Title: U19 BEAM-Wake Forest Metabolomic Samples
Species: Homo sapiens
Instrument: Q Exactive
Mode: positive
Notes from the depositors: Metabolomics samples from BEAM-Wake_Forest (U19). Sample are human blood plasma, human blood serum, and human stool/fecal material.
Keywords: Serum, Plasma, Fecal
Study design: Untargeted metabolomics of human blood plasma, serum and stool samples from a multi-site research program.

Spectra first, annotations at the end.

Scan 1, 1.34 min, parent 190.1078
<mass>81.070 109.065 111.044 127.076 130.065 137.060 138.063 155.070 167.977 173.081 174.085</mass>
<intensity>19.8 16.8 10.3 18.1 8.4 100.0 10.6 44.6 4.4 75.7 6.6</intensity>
<ann>"C6H9+ (C2H7NO4 lost)" "C7H9O+ (CH7NO3 lost)" "C6H7O2+ (C2H9NO2 lost)" "C7H11O2+ (CH5NO2 lost)" "" "C8H9O2+ (2 H2O + NH3 lost)" "" "C8H11O3+ (H2O + NH3 lost)" "" "C8H13O4+ (NH3 lost)" ""</ann>
Scan 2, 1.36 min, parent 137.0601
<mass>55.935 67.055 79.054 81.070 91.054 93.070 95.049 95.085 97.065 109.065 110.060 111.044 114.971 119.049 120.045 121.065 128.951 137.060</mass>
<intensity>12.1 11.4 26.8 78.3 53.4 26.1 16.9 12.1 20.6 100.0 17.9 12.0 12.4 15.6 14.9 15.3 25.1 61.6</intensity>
<ann>"" "C5H7+ (C3H2O2 lost)" "C6H7+ (C2H2O2 lost)" "C6H9+ (C2O2 lost)" "C7H7+ (CH2O2 lost)" "C7H9+ (CO2 lost)" "C6H7O+ (C2H2O lost)" "" "" "C7H9O+ (CO lost)" "" "C6H7O2+ (C2H2 lost)" "" "C8H7O+ (H2O lost)" "" "" "" "C8H9O2+ (precursor)"</ann>
Scan 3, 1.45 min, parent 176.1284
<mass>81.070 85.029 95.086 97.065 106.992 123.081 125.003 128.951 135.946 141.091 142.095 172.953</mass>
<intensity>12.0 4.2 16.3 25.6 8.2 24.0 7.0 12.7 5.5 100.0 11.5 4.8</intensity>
<ann>"C6H9+ (C2H9NO3 lost)" "C4H5O2+ (C4H13NO lost)" "C7H11+ (CH7NO3 lost)" "C6H9O+ (C2H9NO2 lost)" "" "C8H11O+ (2 H2O + NH3 lost)" "" "" "" "C8H13O2+ (H2O + NH3 lost)" "" ""</ann>
Scan 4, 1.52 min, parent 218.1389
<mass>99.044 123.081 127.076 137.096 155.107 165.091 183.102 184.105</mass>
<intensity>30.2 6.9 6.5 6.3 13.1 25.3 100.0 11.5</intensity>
<ann>"C5H7O2+ (C5H13NO2 lost)" "C8H11O+ (C2H9NO3 lost)" "C7H11O2+ (C3H9NO2 lost)" "C9H13O+ (CH7NO3 lost)" "C9H15O2+ (CH5NO2 lost)" "C10H13O2+ (2 H2O + NH3 lost)" "C10H15O3+ (H2O + NH3 lost)" ""</ann>
Scan 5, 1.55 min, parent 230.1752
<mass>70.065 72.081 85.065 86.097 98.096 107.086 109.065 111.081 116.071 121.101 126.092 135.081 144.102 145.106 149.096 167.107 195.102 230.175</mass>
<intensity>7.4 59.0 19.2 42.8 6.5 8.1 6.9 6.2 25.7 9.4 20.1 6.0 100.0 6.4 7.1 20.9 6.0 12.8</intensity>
<ann>"C4H8N+ (C8H16O3 lost)" "C4H10N+ (C8H14O3 lost)" "C5H9O+ (C7H15NO2 lost)" "C5H12N+ (C7H12O3 lost)" "C6H12N+ (C6H12O3 lost)" "C8H11+ (C4H13NO3 lost)" "C7H9O+ (C5H15NO2 lost)" "C7H11O+ (C5H13NO2 lost)" "C5H10NO2+ (C7H14O lost)" "C9H13+ (C3H11NO3 lost)" "C7H12NO+ (C5H12O2 lost)" "C9H11O+ (C3H13NO2 lost)" "C7H14NO2+ (C5H10O lost)" "" "C10H13O+ (C2H11NO2 lost)" "C10H15O2+ (C2H9NO lost)" "" "C12H24NO3+ (precursor)"</ann>

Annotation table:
1 (190.1078): Likely formula C8H12O4 ([M+NH4]+, ion C8H16NO4+).
2 (137.0601): Composition C8H9O2+; not identified further.
3 (176.1284): Likely formula C8H14O3 ([M+NH4]+, ion C8H18NO3+).
Structure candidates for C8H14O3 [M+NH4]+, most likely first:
- 5-ethyl-5-[(1R)-1-hydroxyethyl]oxolan-2-one, CCC1(C(C)O)CCC(=O)O1 (0.05)
- 4-ethyl-5-oxohexanoic acid, CCC(CCC(=O)O)C(C)=O (0.05)
- 6-(1-hydroxyethyl)-5-methyloxan-2-one, CC(O)C1OC(=O)CCC1C (0.04)
- not listed (0.86)
4 (218.1389): Likely formula C10H16O4 ([M+NH4]+, ion C10H20NO4+).
Structure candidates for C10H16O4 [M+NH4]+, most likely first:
- 6,9-dioxo-decanoic acid, CC(=O)CCC(=O)CCCCC(=O)O (0.18)
- not listed (0.82)
5 (230.1752): Composition C12H24NO3+; not identified further.
